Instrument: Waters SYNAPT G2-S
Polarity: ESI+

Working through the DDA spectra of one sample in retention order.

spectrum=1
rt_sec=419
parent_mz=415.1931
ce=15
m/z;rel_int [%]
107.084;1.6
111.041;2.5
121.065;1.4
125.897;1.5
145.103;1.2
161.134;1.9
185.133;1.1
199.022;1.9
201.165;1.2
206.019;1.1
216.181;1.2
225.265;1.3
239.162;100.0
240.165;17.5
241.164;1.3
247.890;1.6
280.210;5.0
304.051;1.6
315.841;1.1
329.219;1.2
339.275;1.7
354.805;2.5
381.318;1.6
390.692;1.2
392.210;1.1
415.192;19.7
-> Not annotated.

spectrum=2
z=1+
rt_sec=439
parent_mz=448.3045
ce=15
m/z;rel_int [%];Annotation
119.085;11.3;C9H11+
121.103;7.8;
133.100;7.8;C10H13+
135.117;13.4;C10H15+
145.102;73.0;C11H13+
146.105;21.1;
147.116;8.3;C11H15+
149.133;15.0;C11H17+
159.118;19.8;C12H15+
161.131;7.2;
163.149;7.7;C12H19+
169.101;9.8;C13H13+
175.109;6.3;
175.151;6.8;
185.132;17.6;C14H17+
197.132;8.4;C15H17+
197.950;6.3;
199.148;10.0;C15H19+
200.152;6.5;
201.163;7.8;C15H21+
213.159;9.3;
214.168;6.9;
227.178;8.5;C17H23+
229.197;7.3;C17H25+
245.153;9.1;C16H21O2+
277.194;8.5;
309.258;100.0;C23H33+
310.262;19.4;
319.239;24.0;
327.268;6.6;C23H35O+
337.253;27.6;C24H33O+
338.252;12.3;
355.262;67.9;C24H35O2+
356.267;13.0;
430.294;21.8;C26H40NO4+
448.305;14.5;C26H42NO5+ (precursor)
-> C26H42NO5+; most likely C26H41NO5 as [M+H]+. No structure assigned. Class: Steroids and steroid derivatives. Confidence 0.92.
Candidates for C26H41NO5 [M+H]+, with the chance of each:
CC(CCC(=O)NCC(=O)O)C1CCC2C3CCC4CC(O)CCC4(C)C3CC(=O)C12C (in silico) 12%
not listed 88%

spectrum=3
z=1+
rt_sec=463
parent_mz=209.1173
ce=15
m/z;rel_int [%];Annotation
100.957;5.6;
101.948;12.2;
103.007;5.1;
103.056;5.3;
107.050;12.7;C7H7O+
107.086;6.6;C8H11+
110.104;12.2;
111.095;6.1;
118.962;5.6;
120.992;7.4;
121.030;28.0;C7H5O2+
121.039;5.3;
121.066;7.4;C8H9O+
126.961;5.9;
128.825;5.6;
131.085;7.1;C10H11+
134.175;9.7;
135.044;100.0;C8H7O2+
136.046;9.7;
137.060;5.3;C8H9O2+
139.034;6.0;
139.038;39.2;C7H7O3+
146.073;9.9;
151.842;14.2;
152.049;8.9;
153.055;65.7;C8H9O3+
154.078;8.7;
159.819;5.9;
167.044;6.6;
176.993;8.1;
179.099;6.4;
188.235;9.9;
194.837;6.9;
202.967;11.7;
203.252;5.6;
209.117;31.9;C12H17O3+ (precursor)
-> The ion is C12H17O3+. Confidence 0.95.

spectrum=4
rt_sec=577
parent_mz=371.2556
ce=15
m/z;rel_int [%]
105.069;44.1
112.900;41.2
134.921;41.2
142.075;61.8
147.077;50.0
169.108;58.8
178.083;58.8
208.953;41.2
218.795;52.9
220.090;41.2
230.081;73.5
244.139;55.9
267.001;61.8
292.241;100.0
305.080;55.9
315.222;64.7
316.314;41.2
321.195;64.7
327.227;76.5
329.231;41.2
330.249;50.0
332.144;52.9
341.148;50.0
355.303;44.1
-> Unassigned.

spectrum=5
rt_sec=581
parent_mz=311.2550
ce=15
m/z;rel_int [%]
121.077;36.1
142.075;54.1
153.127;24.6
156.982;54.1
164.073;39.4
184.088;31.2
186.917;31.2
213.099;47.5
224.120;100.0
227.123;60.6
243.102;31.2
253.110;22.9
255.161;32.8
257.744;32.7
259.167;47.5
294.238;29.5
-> Unknown.

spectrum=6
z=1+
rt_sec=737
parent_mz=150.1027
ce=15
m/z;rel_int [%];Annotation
106.064;27.4;C7H8N+
108.081;100.0;C7H10N+
109.075;68.8;C6H9N2+
109.086;29.5;
124.074;30.8;
-> The ion is C8H12N3+. Confidence 0.98.
